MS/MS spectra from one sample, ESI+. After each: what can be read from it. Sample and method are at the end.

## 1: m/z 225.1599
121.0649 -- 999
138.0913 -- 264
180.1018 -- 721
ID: Composition C12H21N2O2+; not identified further. Likely class: Phenols. (p = 1.00). RT 0.6 min.
Annotated peaks: 180.1018 C10H14NO2+ loss of C2H7N | 138.0913 C8H12NO+ loss of C4H9NO | 121.0649 C8H9O+ loss of C4H12N2O
Candidates for C12H17NO2 [M+NH4]+, with the chance of each: C4 0 N-Acyl Tyramine, CCCC(=O)NCCc1ccc(O)cc1: 13% | other: 87%

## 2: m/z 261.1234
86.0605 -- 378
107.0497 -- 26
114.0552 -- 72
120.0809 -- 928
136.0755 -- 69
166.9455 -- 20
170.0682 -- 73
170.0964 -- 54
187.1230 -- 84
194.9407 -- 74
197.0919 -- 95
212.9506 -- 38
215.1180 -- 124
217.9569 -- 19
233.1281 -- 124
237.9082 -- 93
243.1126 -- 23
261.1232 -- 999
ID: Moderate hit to cyclo(-L-Phe-D-6-Hyp), O=C1C(Cc2ccccc2)NC(=O)C2(O)CCCN12; C14H16N2O3 as [M+H]+. The formula is firmer than the structure. Could also be cyclo(Phe-4-Hyp) (O=C1NC(Cc2ccccc2)C(=O)N2CC(O)CC12). RT 0.6 min.
Annotated peaks: 261.1232 precursor | 215.1180 C13H15N2O+ loss of CH2O2 | 187.1230 C12H15N2+ loss of C2H2O3 | 170.0964 C12H12N+ loss of C2H5NO3 | 120.0809 C8H10N+ loss of C6H7NO3 | 114.0552 C5H8NO2+ loss of C9H9NO | 86.0605 C4H8NO+ loss of C10H9NO2

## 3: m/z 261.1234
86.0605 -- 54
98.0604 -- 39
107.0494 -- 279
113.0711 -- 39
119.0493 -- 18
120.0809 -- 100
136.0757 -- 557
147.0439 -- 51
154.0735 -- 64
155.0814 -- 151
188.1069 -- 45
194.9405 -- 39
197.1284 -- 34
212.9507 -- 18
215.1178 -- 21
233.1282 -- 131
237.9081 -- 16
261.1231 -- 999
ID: Formula C14H16N2O3, ion [M+H]+. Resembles cyclo(tyrosyl-prolyl) (O=C1C(Cc2ccc(O)cc2)N=C(O)C2CCCN12) but not peak for peak; possibly an isomer. RT 2.6 min.
Annotated peaks: 261.1231 precursor | 233.1282 C13H17N2O2+ loss of CO | 188.1069 C12H14NO+ loss of C2H3NO2 | 155.0814 C7H11N2O2+ loss of C7H6O | 154.0735 C7H10N2O2+• | 147.0439 C9H7O2+ loss of C5H10N2O | 136.0757 C8H10NO+ loss of C6H7NO2 | 119.0493 C8H7O+ loss of C6H10N2O2 | 113.0711 C5H9N2O+ loss of C9H8O2 | 107.0494 C7H7O+ loss of C7H10N2O2 | 98.0604 C5H8NO+ loss of C9H9NO2

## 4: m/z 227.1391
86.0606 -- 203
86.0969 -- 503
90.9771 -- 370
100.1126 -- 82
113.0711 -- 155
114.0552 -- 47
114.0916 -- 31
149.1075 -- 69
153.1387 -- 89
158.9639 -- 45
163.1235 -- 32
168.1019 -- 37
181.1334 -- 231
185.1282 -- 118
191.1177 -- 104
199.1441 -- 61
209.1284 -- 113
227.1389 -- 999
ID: C11H19N2O3+; most likely C11H18N2O3 as [M+H]+. No structure assigned. (p = 0.98). RT 2.7 min.
Annotated peaks: 227.1389 precursor | 209.1284 C11H17N2O2+ loss of H2O | 199.1441 C10H19N2O2+ loss of CO | 191.1177 C11H15N2O+ loss of 2 H2O | 185.1282 C9H17N2O2+ loss of C2H2O | 181.1334 C10H17N2O+ loss of CH2O2 | 168.1019 C9H14NO2+ loss of C2H5NO | 163.1235 C10H15N2+ loss of CH2O2 + H2O | 153.1387 C9H17N2+ loss of C2H2O3 | 149.1075 C9H13N2+ loss of C2H6O3 | 114.0916 C6H12NO+ loss of C5H7NO2 | 114.0552 C5H8NO2+ loss of C6H11NO | 113.0711 C5H9N2O+ loss of C6H10O2 | 100.1126 C6H14N+ loss of C5H5NO3 | 86.0969 C5H12N+ loss of C6H7NO3 | 86.0606 C4H8NO+ loss of C7H11NO2

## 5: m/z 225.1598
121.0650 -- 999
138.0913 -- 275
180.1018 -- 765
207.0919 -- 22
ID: Composition C12H21N2O2+; not identified further. Likely class: Phenols. (p = 1.00). RT 3.1 min.
Annotated peaks: 180.1018 C10H14NO2+ loss of C2H7N | 138.0913 C8H12NO+ loss of C4H9NO | 121.0650 C8H9O+ loss of C4H12N2O
Candidates for C12H17NO2 [M+NH4]+, with the chance of each: C4 0 N-Acyl Tyramine, CCCC(=O)NCCc1ccc(O)cc1: 20% | other: 80%

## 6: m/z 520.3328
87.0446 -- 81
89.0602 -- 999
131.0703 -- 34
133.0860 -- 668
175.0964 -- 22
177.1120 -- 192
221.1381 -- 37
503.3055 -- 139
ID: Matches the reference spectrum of undecaethylene glycol. Formula C22H46O12, ion [M+NH4]+, structure OCCOCCOCCOCCOCCOCCOCCOCCOCCOCCOCCO. RT 3.5 min.
Annotated peaks: 503.3055 C22H47O12+ loss of NH3 | 221.1381 C10H21O5+ (*CCOCCOCCOCCOCCO) | 177.1120 C8H17O4+ (*CCOCCOCCOCCO) | 175.0964 C8H15O4+ | 133.0860 C6H13O3+ (*CCOCCOCCO) | 131.0703 C6H11O3+ | 89.0602 C4H9O2+ (*CCOCCO) | 87.0446 C4H7O2+

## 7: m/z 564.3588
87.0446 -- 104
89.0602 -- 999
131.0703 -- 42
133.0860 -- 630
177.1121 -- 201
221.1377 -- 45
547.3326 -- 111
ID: dodecaethylene glycol, C24H50O13, [M+NH4]+, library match (level 2). SMILES OCCOCCOCCOCCOCCOCCOCCOCCOCCOCCOCCOCCO Stereochemistry is not determined. RT 3.6 min.
Annotated peaks: 547.3326 C24H51O13+ loss of NH3 | 221.1377 C10H21O5+ (*CCOCCOCCOCCOCCO) | 177.1121 C8H17O4+ (*CCOCCOCCOCCO) | 133.0860 C6H13O3+ (*CCOCCOCCO) | 131.0703 C6H11O3+ | 89.0602 C4H9O2+ (*CCOCCO) | 87.0446 C4H7O2+

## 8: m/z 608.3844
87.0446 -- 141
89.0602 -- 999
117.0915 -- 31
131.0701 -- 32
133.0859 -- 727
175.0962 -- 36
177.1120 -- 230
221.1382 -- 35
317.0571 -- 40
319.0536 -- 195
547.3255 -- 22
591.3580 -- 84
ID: Level 3: C26H54O14 | [M+NH4]+ | HO-PEG13-OH or isomer | C(COCCOCCOCCOCCOCCOCCOCCO)OCCOCCOCCOCCOCCO. RT 3.6 min.
Annotated peaks: 221.1382 C10H21O5+ | 177.1120 C8H17O4+ | 133.0859 C6H13O3+ | 117.0915 C6H13O2+ | 89.0602 C4H9O2+ | 87.0446 C4H7O2+

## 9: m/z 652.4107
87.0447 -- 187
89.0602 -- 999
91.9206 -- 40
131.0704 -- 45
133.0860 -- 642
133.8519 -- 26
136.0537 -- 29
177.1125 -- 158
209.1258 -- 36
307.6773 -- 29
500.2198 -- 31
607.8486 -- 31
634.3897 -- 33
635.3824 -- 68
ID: Tentative: HO-PEG14-OH (C28H58O15, [M+NH4]+), OCCOCCOCCOCCOCCOCCOCCOCCOCCOCCOCCOCCOCCOCCO, or a close isomer. RT 3.7 min.
Annotated peaks: 177.1125 C8H17O4+ | 133.0860 C6H13O3+ | 131.0704 C6H11O3+ | 89.0602 C4H9O2+ | 87.0447 C4H7O2+

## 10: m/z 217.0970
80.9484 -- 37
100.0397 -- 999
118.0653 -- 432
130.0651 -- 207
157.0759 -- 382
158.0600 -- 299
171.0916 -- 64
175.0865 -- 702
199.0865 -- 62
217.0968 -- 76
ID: Composition C12H13N2O2+; not identified further. (p = 1.00). RT 3.8 min.
Annotated peaks: 217.0968 precursor | 199.0865 C12H11N2O+ loss of H2O | 175.0865 C10H11N2O+ loss of C2H2O | 171.0916 C11H11N2+ loss of CH2O2 | 158.0600 C10H8NO+ loss of C2H5NO | 157.0759 C10H9N2+ loss of C2H4O2 | 130.0651 C9H8N+ loss of C3H5NO2 | 118.0653 C8H8N+ loss of C4H5NO2 | 100.0397 C4H6NO2+ loss of C8H7N

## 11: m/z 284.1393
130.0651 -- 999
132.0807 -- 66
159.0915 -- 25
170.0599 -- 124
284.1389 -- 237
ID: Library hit: cyclo(L-Trp-L-Pro); C16H17N3O2; [M+H]+; O=C1NC(Cc2c[nH]c3ccccc23)C(=O)N2CCCC12. RT 4.0 min.
Annotated peaks: 284.1389 precursor | 170.0599 C11H8NO+ loss of C5H10N2O | 159.0915 C10H11N2+ tryptophan immonium | 132.0807 C9H10N+ (*Cc1c[nH]c2ccccc12) | 130.0651 C9H8N+ indolylmethyl (quinolinium)

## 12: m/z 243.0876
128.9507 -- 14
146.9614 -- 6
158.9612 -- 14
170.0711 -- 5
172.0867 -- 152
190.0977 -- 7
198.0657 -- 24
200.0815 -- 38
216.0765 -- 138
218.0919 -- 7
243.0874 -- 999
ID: [M+H]+ of lumichrome (C12H10N4O2); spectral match. Cc1cc2nc3nc(O)nc(O)c3nc2cc1C Regioisomers cannot be ruled out by MS2. RT 4.1 min.
Annotated peaks: 243.0874 precursor | 216.0765 C11H10N3O2+ loss of HCN | 200.0815 C11H10N3O+ loss of HNCO | 198.0657 C11H8N3O+ loss of CH3NO | 172.0867 C10H10N3+ loss of C2HNO2

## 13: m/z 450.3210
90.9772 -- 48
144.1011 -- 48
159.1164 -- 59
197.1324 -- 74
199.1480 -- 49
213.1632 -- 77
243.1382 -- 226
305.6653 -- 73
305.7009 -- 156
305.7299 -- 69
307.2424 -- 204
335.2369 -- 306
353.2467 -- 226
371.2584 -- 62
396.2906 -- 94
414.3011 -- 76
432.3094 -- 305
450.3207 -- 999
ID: Composition C26H44NO5+; not identified further. (p = 0.99). RT 5.0 min.
Annotated peaks: 450.3207 precursor | 432.3094 C26H42NO4+ loss of H2O | 414.3011 C26H40NO3+ loss of 2 H2O | 396.2906 C26H38NO2+ loss of 3 H2O | 371.2584 C24H35O3+ loss of C2H9NO2 | 353.2467 C24H33O2+ loss of C2H11NO3 | 335.2369 C24H31O+ loss of C2H13NO4 | 307.2424 C23H31+ loss of C3H13NO5 | 243.1382 C16H19O2+ | 213.1632 C16H21+ | 199.1480 C15H19+ | 197.1324 C15H17+ | 159.1164 C12H15+ | 144.1011 C7H14NO2+

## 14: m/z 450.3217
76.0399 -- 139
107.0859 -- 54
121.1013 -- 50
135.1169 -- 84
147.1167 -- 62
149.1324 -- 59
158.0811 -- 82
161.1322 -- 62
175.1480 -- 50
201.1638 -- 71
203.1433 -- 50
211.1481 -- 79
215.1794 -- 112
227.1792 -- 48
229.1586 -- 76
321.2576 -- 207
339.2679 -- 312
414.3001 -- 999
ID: Glycoursodeoxycholic acid, CC(CCC(=O)NCC(=O)O)C1CCC2C3C(O)CC4CC(O)CCC4(C)C3CCC12C or a close isomer (C26H43NO5, [M+H]+). (p = 0.98). RT 6.2 min.
Annotated peaks: 414.3001 C26H40NO3+ loss of 2 H2O | 339.2679 C24H35O+ loss of C2H9NO4 | 321.2576 C24H33+ loss of C2H11NO5 | 229.1586 C16H21O+ | 227.1792 C17H23+ | 215.1794 C16H23+ | 211.1481 C16H19+ | 203.1433 C14H19O+ | 201.1638 C15H21+ | 175.1480 C13H19+ | 161.1322 C12H17+ | 158.0811 C7H12NO3+ | 149.1324 C11H17+ | 147.1167 C11H15+ | 135.1169 C10H15+ | 121.1013 C9H13+ | 107.0859 C8H11+ | 76.0399 C2H6NO2+
Candidates for C26H43NO5 [M+H]+, with the chance of each: glycodeoxycholic acid, CC(CCC(=O)NCC(=O)O)C1CCC2C3CCC4CC(O)CCC4(C)C3CC(O)C12C: 30% | Glycoursodeoxycholic acid, CC(CCC(=O)NCC(=O)O)C1CCC2C3C(O)CC4CC(O)CCC4(C)C3CCC12C: 11% | other: 59%

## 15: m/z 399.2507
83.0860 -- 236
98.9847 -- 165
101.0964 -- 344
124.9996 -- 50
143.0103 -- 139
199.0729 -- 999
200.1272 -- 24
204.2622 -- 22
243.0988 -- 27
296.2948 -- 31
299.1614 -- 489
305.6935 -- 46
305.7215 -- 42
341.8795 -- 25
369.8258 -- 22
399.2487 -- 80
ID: Putatively Tri(butoxyethyl)phosphate (C18H39O7P, [M+H]+): CCCCOCCOP(=O)(OCCOCCCC)OCCOCCCC Isomers are not excluded. RT 6.7 min.
Annotated peaks: 399.2487 precursor | 299.1614 C12H28O6P+ (*OP(=O)(OCCOCCCC)OCCOCCCC) | 243.0988 C8H20O6P+ loss of C10H20O | 199.0729 C6H16O5P+ | 143.0103 C2H8O5P+ | 124.9996 C2H6O4P+ | 101.0964 C6H13O+ (*CCOCCCC) | 98.9847 H4O4P+ | 83.0860 C6H11+

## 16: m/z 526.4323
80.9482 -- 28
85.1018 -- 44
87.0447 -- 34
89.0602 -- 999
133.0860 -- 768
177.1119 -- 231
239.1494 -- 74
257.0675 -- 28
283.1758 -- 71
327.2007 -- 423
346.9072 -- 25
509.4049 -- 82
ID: C27H60NO8+; most likely C27H56O8 as [M+NH4]+. No structure assigned. Likely class: Organooxygen compounds. (p = 0.99). RT 7.0 min.
Annotated peaks: 509.4049 C27H57O8+ loss of NH3 | 327.2007 C14H31O8+ loss of C13H29N | 283.1758 C12H27O7+ | 239.1494 C10H23O6+ | 85.1018 C6H13+
Candidates for C27H56O8 [M+NH4]+, with the chance of each: CCCCCCCCCCCCCOCCOCCOCCOCCOCCOCCOCCO: 19% | CCCCCCCCCCCC(C)OCCOCCOCCOCCOCCOCCOCCO (in silico): 10% | other: 71%

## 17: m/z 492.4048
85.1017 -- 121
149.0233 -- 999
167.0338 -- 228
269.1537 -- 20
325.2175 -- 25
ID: C30H54NO4+; most likely C30H50O4 as [M+NH4]+. No structure assigned. (p = 0.92). RT 7.2 min.
Annotated peaks: 167.0338 C8H7O4+ | 149.0233 C8H5O3+ | 85.1017 C6H13+
Candidates for C30H50O4 [M+NH4]+, with the chance of each: Diundecyl phthalate, CCCCCCCCCCCOC(=O)c1ccccc1C(=O)OCCCCCCCCCCC: 4% | bis(9-methyldecyl) benzene-1,4-dicarboxylate, CC(C)CCCCCCCCOC(=O)c1ccc(C(=O)OCCCCCCCCC(C)C)cc1: 3% | CCCCCCCCCCCCOC(=O)c1ccc(C(=O)OCCCCCCCCCC)cc1 (in silico): 3% | other: 90%

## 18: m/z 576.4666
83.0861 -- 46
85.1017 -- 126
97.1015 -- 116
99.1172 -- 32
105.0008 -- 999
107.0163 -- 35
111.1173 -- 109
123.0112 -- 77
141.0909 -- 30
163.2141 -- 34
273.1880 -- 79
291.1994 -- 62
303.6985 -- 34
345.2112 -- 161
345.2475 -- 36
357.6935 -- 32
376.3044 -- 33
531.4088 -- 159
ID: C32H66NO5S+; most likely C32H62O5S as [M+NH4]+. No structure assigned. Likely class: Carboxylic acids and derivatives. (p = 0.93). RT 7.3 min.
Annotated peaks: 531.4088 C30H59O5S+ loss of C2H7N | 291.1994 C15H31O3S+ | 273.1880 C15H29O2S+ | 123.0112 C3H7O3S+ | 111.1173 C8H15+ | 105.0008 C3H5O2S+ | 97.1015 C7H13+ | 85.1017 C6H13+ | 83.0861 C6H11+

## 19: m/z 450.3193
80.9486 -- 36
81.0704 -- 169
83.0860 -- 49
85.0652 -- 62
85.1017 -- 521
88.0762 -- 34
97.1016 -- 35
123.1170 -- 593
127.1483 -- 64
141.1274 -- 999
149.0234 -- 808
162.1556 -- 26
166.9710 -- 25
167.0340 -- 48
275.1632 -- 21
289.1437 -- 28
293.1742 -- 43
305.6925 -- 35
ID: C26H44NO5+; most likely C26H40O5 as [M+NH4]+. No structure assigned. (p = 0.96). RT 7.5 min.
Annotated peaks: 293.1742 C17H25O4+ loss of C9H19NO | 167.0340 C8H7O4+ | 149.0234 C8H5O3+ | 141.1274 C9H17O+ | 127.1483 C9H19+ | 123.1170 C9H15+ | 85.1017 C6H13+ | 85.0652 C5H9O+ | 83.0860 C6H11+ | 81.0704 C6H9+

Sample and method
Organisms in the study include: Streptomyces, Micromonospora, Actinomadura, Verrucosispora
Instrument: Q Exactive
Medium: medium A1
Extract: ethyl acetate
Method: Q Exactive, C18, positive mode
Time: 7 days
Strain: PTE-077
Material: bacterial culture crude extract
Title: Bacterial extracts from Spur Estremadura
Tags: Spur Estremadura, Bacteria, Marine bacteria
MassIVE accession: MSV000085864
